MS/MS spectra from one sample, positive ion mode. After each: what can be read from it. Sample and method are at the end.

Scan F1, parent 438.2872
MAJOR (over 50%): 438.2832 [precursor], 123.0441 [C7H7O2+], 85.0284 [C4H5O2+]
MODERATE (10 to 50%): 277.1796 [C17H25O3+], 95.0856 [C7H11+], 84.0806 [C5H10N+], 67.0544 [C5H7+], 60.0809 [C3H10N+]
MINOR (up to 10%): 420.2596, 379.2126 [C21H31O6+], 163.0755 [C10H11O2+], 130.0867 [C6H12NO2+], 128.1074 [C7H14NO+], 128.0705 [C6H10NO2+], 105.0701 [C8H9+], 93.0700 [C7H9+], 91.0544 [C7H7+], 81.0700 [C6H9+]
Interpretation: [M+H]+ of CAR 17:4;O2, C24H39NO6 (rule-based lipid annotation). tR 5.2 min.

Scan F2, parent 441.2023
MAJOR (over 50%): 177.0546 [C10H9O3+], 145.0284 [C9H5O2+]
MODERATE (10 to 50%): 265.1544 [C14H21N2O3+], 117.0333 [C8H5O+]
MINOR (up to 10%): 441.2003 [precursor], 291.1330, 248.1286 [C14H18NO3+], 149.0594 [C9H9O2+], 119.0853, 95.0850, 93.0695, 91.0540, 89.0385, 86.0964, 84.0808, 81.0698, 72.0807, 55.0544
Interpretation: Formula C24H28N2O6, ion [M+H]+. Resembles Diferuloyl putrescine (COc1cc(C=CC(=O)NCCCCNC(=O)C=Cc2ccc(O)c(OC)c2)ccc1O) but not peak for peak; possibly an isomer. tR 5.1 min.

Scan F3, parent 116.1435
MAJOR (over 50%): 116.1433 [precursor], 74.0964 [C4H12N+]
MODERATE (10 to 50%): 70.0651
MINOR (up to 10%): 98.0964, 72.0807 [C4H10N+], 58.0654
Interpretation: The ion is C7H18N+. Likely class: Organonitrogen compounds. May be an in-source fragment. Confidence 1.00. tR 5.2 min.

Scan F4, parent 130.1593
MAJOR (over 50%): 130.1590 [precursor], 88.1120 [C5H14N+]
MODERATE (10 to 50%): 84.0443, 74.0963 [C4H12N+]
MINOR (up to 10%): 91.0540, 87.0042, 86.0963 [C5H12N+], 84.0808, 72.0807, 57.0701 [C4H9+], 56.0497
Interpretation: The ion is C8H20N+. Likely class: Organonitrogen compounds. Confidence 1.00. tR 5.2 min.

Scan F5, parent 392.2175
MAJOR (over 50%): 84.0807 [C5H10N+]
MODERATE (10 to 50%): 364.2216 [C19H30N3O4+], 346.2113 [C19H28N3O3+], 318.2178 [C18H28N3O2+], 304.2010 [C17H26N3O2+], 271.0590, 181.1221 [C11H17O2+], 126.0913 [C7H12NO+], 86.0964 [C5H12N+]
MINOR (up to 10%): 351.0158, 350.2082 [C18H28N3O4+], 276.2070 [C16H26N3O+], 259.1795 [C16H23N2O+], 148.1118 [C10H14N+], 120.0807 [C8H10N+], 111.0440 [C6H7O2+], 79.0543 [C6H7+], 67.0543 [C5H7+]
Interpretation: The ion is C20H30N3O5+. Likely class: Carboxylic acids and derivatives. Confidence 0.90. tR 5.1 min.

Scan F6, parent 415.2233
MAJOR (over 50%): 415.2205 [precursor], 220.1334 [C13H18NO2+], 137.0596 [C8H9O2+], 107.0491 [C7H7O+], 72.0808 [C4H10N+]
MODERATE (10 to 50%): 267.1702 [C14H23N2O3+], 250.1432 [C14H20NO3+], 237.1597 [C13H21N2O2+], 179.0701 [C10H11O3+], 149.0597 [C9H9O2+]
MINOR (up to 10%): 121.0644 [C8H9O+], 105.0704 [C8H9+], 93.0699 [C7H9+], 91.0542 [C7H7+], 86.0964 [C5H12N+], 84.0808 [C5H10N+], 81.0698 [C6H9+], 70.0651 [C4H8N+]
Interpretation: C23H31N2O5+; most likely C23H30N2O5 as [M+H]+. No structure assigned. Likely class: Phenols. Confidence 0.97. tR 5.2 min.
Structure candidates for C23H30N2O5 [M+H]+, most likely first: COc1cc(CCC(=O)NCCCCNC(=O)CCc2ccc(O)cc2)ccc1O (in silico), p=0.21; none of these, p=0.79

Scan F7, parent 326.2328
MAJOR (over 50%): 86.0964 [C5H12N+]
MODERATE (10 to 50%): 326.2351 [precursor], 308.2218 [C18H30NO3+], 177.1272 [C12H17O+], 135.1166 [C10H15+], 133.1008 [C10H13+], 132.1019 [C6H14NO2+], 107.0856 [C8H11+], 105.0699 [C8H9+], 93.0699 [C7H9+], 83.0489 [C5H7O+], 81.0699 [C6H9+], 79.0542 [C6H7+], 69.0699 [C5H9+]
MINOR (up to 10%): 149.1321 [C11H17+], 125.0345, 91.0542 [C7H7+], 67.0543 [C5H7+]
Interpretation: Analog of JA-L-Ile (CCC=CCC1C(=O)CCC1CC(=O)NC(C(=O)O)C(C)CC); mass difference +2.0157, +H2. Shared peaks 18, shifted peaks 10. So [M+H]+ of C18H31NO4. The link is tentative. tR 5.1 min.

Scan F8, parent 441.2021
MAJOR (over 50%): 177.0545 [C10H9O3+], 145.0284 [C9H5O2+]
MODERATE (10 to 50%): 265.1545 [C14H21N2O3+], 117.0334 [C8H5O+]
MINOR (up to 10%): 441.2046 [precursor], 149.0599 [C9H9O2+], 107.0857, 105.0696, 98.9841, 95.0852, 93.0700, 89.0386, 85.0285, 84.0806, 81.0699, 79.0542, 72.0807, 69.0699
Interpretation: [M+H]+ of C24H28N2O6. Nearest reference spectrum Diferuloyl putrescine, COc1cc(C=CC(=O)NCCCCNC(=O)C=Cc2ccc(O)c(OC)c2)ccc1O; the fit is partial, so an isomer is as likely. (Phenols). tR 5.2 min.

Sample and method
Organism: Mus musculus
Mass spectrometer: Q Exactive
Study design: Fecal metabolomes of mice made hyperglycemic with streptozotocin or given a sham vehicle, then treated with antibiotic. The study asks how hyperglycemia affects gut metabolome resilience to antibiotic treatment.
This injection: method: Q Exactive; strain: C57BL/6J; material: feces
Dataset: Hyperglycemic Gut Antibiotic Resilience
Repository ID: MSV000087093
